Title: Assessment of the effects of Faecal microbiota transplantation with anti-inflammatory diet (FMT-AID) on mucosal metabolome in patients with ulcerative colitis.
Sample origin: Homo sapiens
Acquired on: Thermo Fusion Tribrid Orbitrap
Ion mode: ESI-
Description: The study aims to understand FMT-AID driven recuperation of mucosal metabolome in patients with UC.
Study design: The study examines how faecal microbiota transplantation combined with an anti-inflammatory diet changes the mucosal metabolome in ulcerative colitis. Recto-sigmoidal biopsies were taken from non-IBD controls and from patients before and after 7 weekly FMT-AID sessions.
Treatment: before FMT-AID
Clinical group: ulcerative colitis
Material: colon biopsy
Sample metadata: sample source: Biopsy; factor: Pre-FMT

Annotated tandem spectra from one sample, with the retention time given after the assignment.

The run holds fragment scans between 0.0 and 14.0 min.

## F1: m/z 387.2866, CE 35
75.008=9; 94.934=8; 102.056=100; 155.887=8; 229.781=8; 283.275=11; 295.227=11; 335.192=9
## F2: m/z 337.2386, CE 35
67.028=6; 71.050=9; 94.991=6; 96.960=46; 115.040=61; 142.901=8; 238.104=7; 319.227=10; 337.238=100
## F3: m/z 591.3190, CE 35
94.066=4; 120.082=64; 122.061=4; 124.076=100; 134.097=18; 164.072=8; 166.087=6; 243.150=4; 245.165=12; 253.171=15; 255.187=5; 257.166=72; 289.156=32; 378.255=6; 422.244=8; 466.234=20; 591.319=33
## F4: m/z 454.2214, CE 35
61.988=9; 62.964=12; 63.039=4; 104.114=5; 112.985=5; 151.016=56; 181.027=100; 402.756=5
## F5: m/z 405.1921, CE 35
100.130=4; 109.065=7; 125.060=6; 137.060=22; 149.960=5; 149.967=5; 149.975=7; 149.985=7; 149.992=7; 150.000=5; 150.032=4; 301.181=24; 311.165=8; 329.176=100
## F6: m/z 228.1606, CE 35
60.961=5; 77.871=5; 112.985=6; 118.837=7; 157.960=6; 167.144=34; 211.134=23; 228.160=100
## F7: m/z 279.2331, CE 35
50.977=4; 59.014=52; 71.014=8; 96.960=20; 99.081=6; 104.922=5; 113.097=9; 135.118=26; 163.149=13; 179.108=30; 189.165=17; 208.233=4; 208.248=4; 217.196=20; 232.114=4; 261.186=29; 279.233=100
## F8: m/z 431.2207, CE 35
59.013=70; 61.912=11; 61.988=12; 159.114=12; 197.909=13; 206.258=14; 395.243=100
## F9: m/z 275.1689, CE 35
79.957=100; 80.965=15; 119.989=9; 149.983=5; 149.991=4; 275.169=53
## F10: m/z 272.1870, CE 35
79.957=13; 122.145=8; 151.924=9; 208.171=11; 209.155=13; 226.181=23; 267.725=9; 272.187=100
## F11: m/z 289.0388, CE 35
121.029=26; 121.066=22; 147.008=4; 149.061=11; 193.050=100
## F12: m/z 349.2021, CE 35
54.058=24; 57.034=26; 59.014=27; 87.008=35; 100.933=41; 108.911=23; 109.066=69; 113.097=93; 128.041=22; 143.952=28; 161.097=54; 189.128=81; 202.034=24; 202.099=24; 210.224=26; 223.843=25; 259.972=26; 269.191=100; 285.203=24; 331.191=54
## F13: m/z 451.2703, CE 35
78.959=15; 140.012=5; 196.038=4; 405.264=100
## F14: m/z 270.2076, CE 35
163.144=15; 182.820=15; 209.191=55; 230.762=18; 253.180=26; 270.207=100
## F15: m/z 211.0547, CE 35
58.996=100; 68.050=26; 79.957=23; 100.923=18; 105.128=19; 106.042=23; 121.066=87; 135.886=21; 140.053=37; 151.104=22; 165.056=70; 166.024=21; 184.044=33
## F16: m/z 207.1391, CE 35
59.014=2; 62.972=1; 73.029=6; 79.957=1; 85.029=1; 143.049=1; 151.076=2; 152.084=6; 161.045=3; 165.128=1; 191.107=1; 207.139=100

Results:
F1 (387.2866): The ion is C20H39N2O5-. tR 9.9 min.
Annotated peaks: 75.008 = C2H3O3- | 102.056 = C4H8NO2- | 283.275 = C17H35N2O- | 295.227 = C18H31O3- (C2H8N2O2 lost)
Ranked candidates for C19H38N2O3 [M+HCOO]-: Lauramidopropyl betaine, CCCCCCCCCCCC(=O)NCCC[N+](C)(C)CC(=O)[O-] (0.18) | other (0.82)
F2 (337.2386): The ion is C20H33O4-. tR 9.9 min.
Annotated peaks: 71.050 = C4H7O- | 115.040 = C5H7O3- | 319.227 = C20H31O3- (H2O lost) | 337.238 = C20H33O4- (precursor)
F3 (591.3190): Ion C33H43N4O6-, likely [M-H]- of C33H44N4O6; structure open. Likely class: Tetrapyrroles and derivatives. tR 9.7 min.
Annotated peaks: 94.066 = C6H8N- | 120.082 = C8H10N- | 122.061 = C7H8NO- | 124.076 = C7H10NO- | 134.097 = C9H12N- | 164.072 = C9H10NO2- | 166.087 = C9H12NO2- | 243.150 = C15H19N2O- | 245.165 = C15H21N2O- | 253.171 = C17H21N2- | 257.166 = C16H21N2O- | 289.156 = C16H21N2O3- | 422.244 = C25H32N3O3- | 466.234 = C26H32N3O5- | 591.319 = C33H43N4O6- (precursor)
Ranked candidates for C33H44N4O6 [M-H]-: Urobilinogen, CCC1=C(C)C(Cc2[nH]c(Cc3[nH]c(CC4NC(=O)C(C)=C4CC)c(C)c3CCC(=O)O)c(CCC(=O)O)c2C)NC1=O (0.43) | CCC1=C(C)C(Cc2[nH]c(Cc3[nH]c(CC4NC(=O)C(CC)=C4C)c(C)c3CCC(=O)O)c(CCC(=O)O)c2C)NC1=O (0.06) | other (0.51)
F4 (454.2214): Best formula C19H38NO9P as [M-H]-; not identified further. tR 8.8 min.
Annotated peaks: 151.016 = C4H8O4P- | 181.027 = C5H10O5P-
F5 (405.1921): The ion is C22H29O7-. tR 8.8 min.
Annotated peaks: 109.065 = C7H9O- | 125.060 = C7H9O2- | 137.060 = C8H9O2- | 301.181 = C19H25O3- | 311.165 = C20H23O3- (C2H6O4 lost) | 329.176 = C20H25O4- (C2H4O3 lost)
Ranked candidates for C21H28O5 [M+HCOO]-: Cortisone, CC12CCC(=O)C=C1CCC1C2C(=O)CC2(C)C1CCC2(O)C(=O)CO (0.39) | CC12C(=O)CC(=O)C=C1CCC1C2CCC2(C)C1CCC2(O)C(=O)CO (0.19) | CC12C(=O)C=CCC1CCC1C2C(=O)CC2(C)C1CCC2(O)C(=O)CO (0.07) | other (0.35)
F6 (228.1606): The ion is C12H22NO3-. tR 9.0 min.
Annotated peaks: 167.144 = C11H19O- (CH3NO2 lost) | 211.134 = C12H19O3- (NH3 lost) | 228.160 = C12H22NO3- (precursor)
F7 (279.2331): Ion C18H31O2-, likely [M-H]- of C18H32O2; structure open. Likely class: Fatty Acyls. tR 10.1 min.
Annotated peaks: 59.014 = C2H3O2- | 71.014 = C3H3O2- | 99.081 = C6H11O- | 113.097 = C7H13O- | 135.118 = C10H15- | 163.149 = C12H19- | 179.108 = C11H15O2- | 189.165 = C14H21- (C4H10O2 lost) | 217.196 = C16H25- (C2H6O2 lost) | 279.233 = C18H31O2- (precursor)
F8 (431.2207): The ion is C22H36ClO6-. tR 9.7 min.
Annotated peaks: 59.013 = C2H3O2- | 395.243 = C22H35O6- (HCl lost)
F9 (275.1689): Ion C14H27O3S-, likely [M-H]- of C14H28O3S; structure open. tR 10.3 min.
Annotated peaks: 80.965 = HO3S- | 275.169 = C14H27O3S- (precursor)
Ranked candidates for C14H28O3S [M-H]-: tetradec-1-ene-1-sulfonic acid, CCCCCCCCCCCCC=CS(=O)(=O)O (0.44) | other (0.56)
F10 (272.1870): The ion is C14H26NO4-. tR 9.1 min.
Annotated peaks: 208.171 = C13H22NO- (CH2O2 + H2O lost) | 209.155 = C13H21O2- (CH5NO2 lost) | 226.181 = C13H24NO2- (CH2O2 lost) | 272.187 = C14H26NO4- (precursor)
F11 (289.0388): The ion is best explained as C11H13O7S-. tR 8.3 min.
Annotated peaks: 121.029 = C7H5O2- | 121.066 = C8H9O- | 149.061 = C9H9O2- | 193.050 = C10H9O4- (CH4O3S lost)
F12 (349.2021): The ion is C20H29O5-. tR 9.2 min.
Annotated peaks: 57.034 = C3H5O- | 59.014 = C2H3O2- | 87.008 = C3H3O3- | 109.066 = C7H9O- | 113.097 = C7H13O- | 161.097 = C11H13O- | 189.128 = C13H17O- | 202.099 = C13H14O2-• | 269.191 = C19H25O- (CH4O4 lost) | 331.191 = C20H27O4- (H2O lost)
Ranked candidates for C20H30O5 [M-H]-: 19-hydroxy-PGA2, CC(O)CCCC(O)C=CC1C=CC(=O)C1CC=CCCCC(=O)O (0.16) | CCCCCC(O)C=CC1C(CC=CCCCC(=O)O)C(=O)C2OC21 (0.04) | other (0.80)
F13 (451.2703): The ion is C25H39O7-. Likely class: Steroids and steroid derivatives. tR 9.7 min.
Annotated peaks: 405.264 = C24H37O5- (CH2O2 lost)
F14 (270.2076): The ion is C15H28NO3-. tR 9.8 min.
Annotated peaks: 209.191 = C14H25O- (CH3NO2 lost) | 253.180 = C15H25O3- (NH3 lost) | 270.207 = C15H28NO3- (precursor)
F15 (211.0547): Ion C9H11N2O2S-, likely [M-H]- of C9H12N2O2S; structure open. tR 8.2 min.
Annotated peaks: 58.996 = C2H3S- | 68.050 = C4H6N- | 106.042 = C7H6O-• | 121.066 = C8H9O- (CH2N2OS lost) | 140.053 = C7H10NS- (C2HNO2 lost) | 184.044 = C8H10NO2S- (HCN lost)
F16 (207.1391): Ion C13H19O2-, likely [M-H]- of C13H20O2; structure open. tR 9.5 min.
Annotated peaks: 59.014 = C2H3O2- | 73.029 = C3H5O2- | 85.029 = C4H5O2- | 151.076 = C9H11O2- (C4H8 lost) | 152.084 = C9H12O2-• | 165.128 = C11H17O- (C2H2O lost) | 191.107 = C12H15O2- (CH4 lost) | 207.139 = C13H19O2- (precursor)
